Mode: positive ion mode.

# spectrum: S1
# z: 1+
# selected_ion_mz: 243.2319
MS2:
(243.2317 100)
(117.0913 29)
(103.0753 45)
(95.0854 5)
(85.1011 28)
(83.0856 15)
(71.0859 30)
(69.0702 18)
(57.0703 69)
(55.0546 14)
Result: C15H31O2+; most likely C15H30O2 as [M+H]+. No structure assigned. Confidence 0.99. Retention 8.6 min.
Possible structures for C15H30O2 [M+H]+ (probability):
Methyl tetradecanoate, CCCCCCCCCCCCCC(=O)OC (10%)
none of these (90%)
Peaks:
55.0546 = C4H7+
57.0703 = C4H9+
69.0702 = C5H9+
71.0859 = C5H11+
83.0856 = C6H11+
85.1011 = C6H13+
95.0854 = C7H11+
103.0753 = C5H11O2+
117.0913 = C6H13O2+
243.2317 = precursor

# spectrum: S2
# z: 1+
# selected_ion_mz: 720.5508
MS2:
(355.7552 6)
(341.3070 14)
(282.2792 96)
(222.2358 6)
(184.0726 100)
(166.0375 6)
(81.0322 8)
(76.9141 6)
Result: [M+H]+ of PC 31:0, C39H78NO8P (rule-based lipid annotation). Only the total of carbons and double bonds is known. Retention 8.8 min.
Peaks:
184.0726 = C5H15NO4P+
282.2792 = C18H36NO+
341.3070 = C24H39N+•

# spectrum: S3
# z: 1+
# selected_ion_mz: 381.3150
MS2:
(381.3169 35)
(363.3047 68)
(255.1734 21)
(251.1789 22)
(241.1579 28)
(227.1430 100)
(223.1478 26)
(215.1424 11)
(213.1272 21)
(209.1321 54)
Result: Ion formula C27H41O+; adduct and structure open. Confidence 0.99. Retention 8.0 min.
Peaks:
209.1321 = C16H17+
213.1272 = C15H17O+
215.1424 = C15H19O+
223.1478 = C17H19+
227.1430 = C16H19O+
241.1579 = C17H21O+
251.1789 = C19H23+
255.1734 = C18H23O+
363.3047 = C27H39+ (H2O lost)
381.3169 = precursor

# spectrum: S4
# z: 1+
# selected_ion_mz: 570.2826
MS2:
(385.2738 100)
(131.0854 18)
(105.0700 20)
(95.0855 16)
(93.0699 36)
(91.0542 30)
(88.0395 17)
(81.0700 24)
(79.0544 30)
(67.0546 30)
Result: Level 3: C28H44NO9P | [M+H]+ | LPS 22:6 or isomer. Retention 6.0 min.
Peaks:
91.0542 = C7H7+
93.0699 = C7H9+
95.0855 = C7H11+
105.0700 = C8H9+
131.0854 = C10H11+
385.2738 = C25H37O3+

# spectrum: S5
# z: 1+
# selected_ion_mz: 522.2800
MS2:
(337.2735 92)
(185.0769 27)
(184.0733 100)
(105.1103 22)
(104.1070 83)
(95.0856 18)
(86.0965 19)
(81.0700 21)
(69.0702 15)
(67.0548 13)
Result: Ion formula C22H46NNaO9P+; adduct and structure open. This ion alone may not settle the call. Confidence 0.95. Retention 6.0 min.
Peaks:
67.0548 = C5H7+
69.0702 = C5H9+
81.0700 = C6H9+
86.0965 = C5H12N+
95.0856 = C7H11+
104.1070 = C5H14NO+
337.2735 = C21H37O3+

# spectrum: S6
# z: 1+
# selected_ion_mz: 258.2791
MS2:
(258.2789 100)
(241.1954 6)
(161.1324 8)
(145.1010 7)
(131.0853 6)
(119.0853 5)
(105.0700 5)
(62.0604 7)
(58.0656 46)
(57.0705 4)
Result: Ion formula C16H36NO+; adduct and structure open. Confidence 0.96. Retention 6.0 min.
Peaks:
57.0705 = C4H9+
58.0656 = C3H8N+
62.0604 = C2H8NO+
258.2789 = precursor

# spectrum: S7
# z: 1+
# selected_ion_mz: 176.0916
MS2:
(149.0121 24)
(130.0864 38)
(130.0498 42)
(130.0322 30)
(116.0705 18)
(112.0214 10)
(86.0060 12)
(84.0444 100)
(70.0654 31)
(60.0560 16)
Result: C7H14NO4+; most likely C7H13NO4 as [M+H]+. No structure assigned. Confidence 0.95. Retention 0.4 min.
Possible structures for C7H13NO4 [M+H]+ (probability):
Poly(gamma-ethyl L-glutamate), CCOC(=O)CCC(N)C(=O)O (47%)
none of these (53%)
Peaks:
70.0654 = C4H8N+
84.0444 = C4H6NO+ (C3H8O3 lost)
116.0705 = C5H10NO2+ (C2H4O2 lost)
130.0498 = C5H8NO3+ (C2H6O lost)
130.0864 = C6H12NO2+ (CH2O2 lost)

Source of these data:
Sample origin: Mus musculus
Mass spectrometer: Q Exactive
Study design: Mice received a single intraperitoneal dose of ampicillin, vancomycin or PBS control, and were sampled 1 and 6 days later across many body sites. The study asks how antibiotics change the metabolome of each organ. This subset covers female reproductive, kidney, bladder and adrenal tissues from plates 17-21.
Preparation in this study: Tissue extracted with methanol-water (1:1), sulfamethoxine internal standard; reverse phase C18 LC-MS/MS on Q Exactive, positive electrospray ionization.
Extract: methanol-water (1:1)
Material: uterine cervix
Sex: female
Method: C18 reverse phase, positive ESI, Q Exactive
Study: ABX 3D Mouse Plates 17-21
Keywords: Antibiotics, mouse models
